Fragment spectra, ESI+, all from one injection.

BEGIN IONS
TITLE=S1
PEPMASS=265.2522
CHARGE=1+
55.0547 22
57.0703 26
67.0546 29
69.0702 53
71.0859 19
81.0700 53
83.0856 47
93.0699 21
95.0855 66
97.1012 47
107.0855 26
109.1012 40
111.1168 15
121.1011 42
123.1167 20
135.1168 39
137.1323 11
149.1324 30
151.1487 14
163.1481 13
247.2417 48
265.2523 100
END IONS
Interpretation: Lipid FA 18:1 (C18H34O2, [M+H-H2O]+), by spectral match. Belongs to fatty acid. It comes off at 7.1 min.
Annotated peaks: 265.2523 C18H33O+ (precursor); 247.2417 C18H31+; 163.1481 C12H19+; 151.1487 C11H19+; 149.1324 C11H17+; 137.1323 C10H17+; 135.1168 C10H15+; 123.1167 C9H15+; 121.1011 C9H13+; 111.1168 C8H15+; 109.1012 C8H13+; 107.0855 C8H11+; 97.1012 C7H13+; 95.0855 C7H11+; 93.0699 C7H9+; 83.0856 C6H11+; 81.0700 C6H9+; 71.0859 C5H11+; 69.0702 C5H9+; 67.0546 C5H7+; 57.0703 C4H9+; 55.0547 C4H7+

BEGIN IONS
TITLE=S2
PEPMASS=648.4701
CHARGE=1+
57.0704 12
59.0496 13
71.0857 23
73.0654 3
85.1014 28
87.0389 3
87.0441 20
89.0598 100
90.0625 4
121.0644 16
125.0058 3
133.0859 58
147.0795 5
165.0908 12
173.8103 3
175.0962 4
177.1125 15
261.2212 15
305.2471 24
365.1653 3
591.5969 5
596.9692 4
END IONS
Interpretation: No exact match. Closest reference: Nonoxynol-9, CCCCCCCCCc1ccc(OCCOCCOCCOCCOCCOCCOCCOCCOCCO)cc1 ([M+NH4]+ 634.4525), shifted by +14.0157 (+CH2). That gives C34H62O10 ([M+NH4]+). Likely change: one more CH2 (methylated form or homolog). The formula is firmer than the structure. It comes off at 7.1 min.
Annotated peaks: 305.2471 C20H33O2+; 261.2212 C18H29O+; 175.0962 C8H15O4+; 165.0908 C10H13O2+; 147.0795 C10H11O+; 121.0644 C8H9O+; 87.0441 C4H7O2+; 85.1014 C6H13+; 71.0857 C5H11+; 57.0704 C4H9+

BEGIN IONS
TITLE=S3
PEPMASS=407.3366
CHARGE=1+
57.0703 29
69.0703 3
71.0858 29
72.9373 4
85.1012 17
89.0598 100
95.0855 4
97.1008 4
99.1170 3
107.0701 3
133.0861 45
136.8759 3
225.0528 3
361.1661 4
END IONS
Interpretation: [M+H]+ of C22H46O6. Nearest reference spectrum Laureth-5, CCCCCCCCCCCCOCCOCCOCCOCCOCCO; the fit is partial, so an isomer is as likely. The spectrum does not place double bonds or branches. (Organic oxygen compounds > Organooxygen compounds). It comes off at 7.2 min.
Annotated peaks: 99.1170 C7H15+; 97.1008 C7H13+; 85.1012 C6H13+; 71.0858 C5H11+; 69.0703 C5H9+; 57.0703 C4H9+

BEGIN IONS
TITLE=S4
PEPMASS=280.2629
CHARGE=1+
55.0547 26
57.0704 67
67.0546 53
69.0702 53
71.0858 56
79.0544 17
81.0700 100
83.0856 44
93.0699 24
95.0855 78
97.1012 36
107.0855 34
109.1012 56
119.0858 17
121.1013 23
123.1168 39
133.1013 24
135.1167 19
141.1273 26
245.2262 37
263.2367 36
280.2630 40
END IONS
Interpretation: Ion formula C18H34NO+; adduct and structure open. Class: Fatty Acyls. It comes off at 7.2 min.
Annotated peaks: 280.2630 C18H34NO+ (precursor); 263.2367 C18H31O+; 245.2262 C18H29+; 141.1273 C9H17O+; 135.1167 C10H15+; 133.1013 C10H13+; 123.1168 C9H15+; 121.1013 C9H13+; 119.0858 C9H11+; 109.1012 C8H13+; 107.0855 C8H11+; 97.1012 C7H13+; 95.0855 C7H11+; 93.0699 C7H9+; 83.0856 C6H11+; 81.0700 C6H9+; 79.0544 C6H7+; 71.0858 C5H11+; 69.0702 C5H9+; 67.0546 C5H7+; 57.0704 C4H9+; 55.0547 C4H7+

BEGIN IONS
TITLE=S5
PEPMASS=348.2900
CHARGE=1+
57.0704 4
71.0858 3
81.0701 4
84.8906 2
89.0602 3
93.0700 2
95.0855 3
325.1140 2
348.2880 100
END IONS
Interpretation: Ion formula C22H38NO2+; adduct and structure open. It comes off at 7.2 min.
Annotated peaks: 348.2880 C22H38NO2+ (precursor); 95.0855 C7H11+; 93.0700 C7H9+; 81.0701 C6H9+; 71.0858 C5H11+; 57.0704 C4H9+

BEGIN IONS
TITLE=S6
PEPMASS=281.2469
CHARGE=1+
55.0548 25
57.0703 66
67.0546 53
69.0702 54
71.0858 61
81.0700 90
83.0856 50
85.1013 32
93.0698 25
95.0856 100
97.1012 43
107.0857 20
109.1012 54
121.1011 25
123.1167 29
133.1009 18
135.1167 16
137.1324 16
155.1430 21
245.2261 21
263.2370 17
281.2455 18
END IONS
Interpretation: Ion formula C18H33O2+; adduct and structure open. It comes off at 7.2 min.
Annotated peaks: 281.2455 C18H33O2+ (precursor); 263.2370 C18H31O+; 245.2261 C18H29+; 155.1430 C10H19O+; 137.1324 C10H17+; 135.1167 C10H15+; 133.1009 C10H13+; 123.1167 C9H15+; 121.1011 C9H13+; 109.1012 C8H13+; 107.0857 C8H11+; 97.1012 C7H13+; 95.0856 C7H11+; 93.0698 C7H9+; 85.1013 C6H13+; 83.0856 C6H11+; 81.0700 C6H9+; 71.0858 C5H11+; 69.0702 C5H9+; 67.0546 C5H7+; 57.0703 C4H9+; 55.0548 C4H7+

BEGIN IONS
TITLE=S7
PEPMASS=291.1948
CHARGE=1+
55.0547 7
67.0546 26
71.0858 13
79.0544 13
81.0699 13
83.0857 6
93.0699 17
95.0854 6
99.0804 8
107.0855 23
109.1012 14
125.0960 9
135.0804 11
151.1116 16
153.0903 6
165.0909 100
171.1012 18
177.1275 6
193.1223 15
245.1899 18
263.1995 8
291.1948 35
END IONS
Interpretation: Ion formula C18H27O3+; adduct and structure open. It comes off at 7.2 min.
Annotated peaks: 291.1948 C18H27O3+ (precursor); 263.1995 C17H27O2+; 245.1899 C17H25O+; 193.1223 C12H17O2+; 177.1275 C12H17O+; 171.1012 C9H15O3+; 165.0909 C10H13O2+; 153.0903 C9H13O2+; 151.1116 C10H15O+; 135.0804 C9H11O+; 125.0960 C8H13O+; 109.1012 C8H13+; 107.0855 C8H11+; 99.0804 C6H11O+; 95.0854 C7H11+; 93.0699 C7H9+; 83.0857 C6H11+; 81.0699 C6H9+; 79.0544 C6H7+; 71.0858 C5H11+; 67.0546 C5H7+; 55.0547 C4H7+

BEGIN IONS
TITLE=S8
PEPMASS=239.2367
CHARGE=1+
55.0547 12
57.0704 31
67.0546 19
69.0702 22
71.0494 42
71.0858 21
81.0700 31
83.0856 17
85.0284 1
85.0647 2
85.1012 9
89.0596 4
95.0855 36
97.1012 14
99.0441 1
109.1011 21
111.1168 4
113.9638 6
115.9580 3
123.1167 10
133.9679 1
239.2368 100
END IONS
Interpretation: Ion formula C16H31O+; adduct and structure open. Class: Fatty Acyls. It comes off at 7.2 min.
Annotated peaks: 239.2368 C16H31O+ (precursor); 123.1167 C9H15+; 111.1168 C8H15+; 109.1011 C8H13+; 97.1012 C7H13+; 95.0855 C7H11+; 85.1012 C6H13+; 83.0856 C6H11+; 81.0700 C6H9+; 71.0858 C5H11+; 71.0494 C4H7O+; 69.0702 C5H9+; 67.0546 C5H7+; 57.0704 C4H9+; 55.0547 C4H7+

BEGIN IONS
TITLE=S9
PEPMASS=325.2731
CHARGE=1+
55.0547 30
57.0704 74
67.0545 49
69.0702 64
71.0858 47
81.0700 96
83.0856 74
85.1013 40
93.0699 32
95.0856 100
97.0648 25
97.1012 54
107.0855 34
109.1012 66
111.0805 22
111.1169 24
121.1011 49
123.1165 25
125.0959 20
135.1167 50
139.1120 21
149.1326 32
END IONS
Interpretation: Ion formula C20H37O3+; adduct and structure open. It comes off at 7.3 min.
Annotated peaks: 149.1326 C11H17+; 139.1120 C9H15O+; 135.1167 C10H15+; 125.0959 C8H13O+; 123.1165 C9H15+; 121.1011 C9H13+; 111.1169 C8H15+; 111.0805 C7H11O+; 109.1012 C8H13+; 107.0855 C8H11+; 97.1012 C7H13+; 97.0648 C6H9O+; 95.0856 C7H11+; 93.0699 C7H9+; 85.1013 C6H13+; 83.0856 C6H11+; 81.0700 C6H9+; 71.0858 C5H11+; 69.0702 C5H9+; 67.0545 C5H7+; 57.0704 C4H9+; 55.0547 C4H7+

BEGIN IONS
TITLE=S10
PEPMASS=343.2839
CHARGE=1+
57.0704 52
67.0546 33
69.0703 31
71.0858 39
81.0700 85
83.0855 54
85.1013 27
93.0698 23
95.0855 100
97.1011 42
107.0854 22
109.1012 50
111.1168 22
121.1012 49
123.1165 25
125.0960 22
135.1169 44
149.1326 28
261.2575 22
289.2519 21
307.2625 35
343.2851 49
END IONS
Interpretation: Level 3: related to the [M+H]+ ion of 16-hydroxypalmitic acid, O=C(O)CCCCCCCCCCCCCCCO, with +C4H6O (+70.0419 Da). Ion C20H39O4+, neutral C20H38O4. The link is tentative. It comes off at 7.3 min.
Annotated peaks: 343.2851 C20H39O4+ (precursor); 307.2625 C20H35O2+; 289.2519 C20H33O+; 149.1326 C11H17+; 135.1169 C10H15+; 125.0960 C8H13O+; 123.1165 C9H15+; 121.1012 C9H13+; 111.1168 C8H15+; 109.1012 C8H13+; 107.0854 C8H11+; 97.1011 C7H13+; 95.0855 C7H11+; 93.0698 C7H9+; 85.1013 C6H13+; 83.0855 C6H11+; 81.0700 C6H9+; 71.0858 C5H11+; 69.0703 C5H9+; 67.0546 C5H7+; 57.0704 C4H9+

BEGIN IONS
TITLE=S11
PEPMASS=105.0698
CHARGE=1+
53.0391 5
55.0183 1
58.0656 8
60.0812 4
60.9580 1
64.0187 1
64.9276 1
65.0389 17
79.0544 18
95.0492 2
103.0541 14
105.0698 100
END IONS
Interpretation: Ion formula C8H9+; adduct and structure open. It comes off at 7.3 min.
Annotated peaks: 105.0698 C8H9+ (precursor); 79.0544 C6H7+; 65.0389 C5H5+; 53.0391 C4H5+

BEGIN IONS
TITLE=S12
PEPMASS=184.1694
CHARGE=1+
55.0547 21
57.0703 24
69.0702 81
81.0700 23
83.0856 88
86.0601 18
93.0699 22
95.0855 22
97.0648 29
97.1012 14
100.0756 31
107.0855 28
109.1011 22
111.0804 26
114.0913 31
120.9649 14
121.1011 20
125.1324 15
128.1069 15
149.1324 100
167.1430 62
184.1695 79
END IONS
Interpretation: Ion formula C11H22NO+; adduct and structure open. It comes off at 7.3 min.
Annotated peaks: 184.1695 C11H22NO+ (precursor); 167.1430 C11H19O+; 149.1324 C11H17+; 128.1069 C7H14NO+; 125.1324 C9H17+; 121.1011 C9H13+; 114.0913 C6H12NO+; 111.0804 C7H11O+; 109.1011 C8H13+; 107.0855 C8H11+; 100.0756 C5H10NO+; 97.1012 C7H13+; 97.0648 C6H9O+; 95.0855 C7H11+; 93.0699 C7H9+; 86.0601 C4H8NO+; 83.0856 C6H11+; 81.0700 C6H9+; 69.0702 C5H9+; 57.0703 C4H9+; 55.0547 C4H7+

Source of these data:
Source: Mus musculus
MS platform: Q Exactive
Extract: methanol-water (4:1)
Method: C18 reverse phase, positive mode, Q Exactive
Health: healthy
Strain: C57BL/6N
Treatment: control (no sleep deprivation)
Material: serum
Data set: ONR Primary - plasma
Keywords: sleep, GNPS, plasma, metabolomics
Accession: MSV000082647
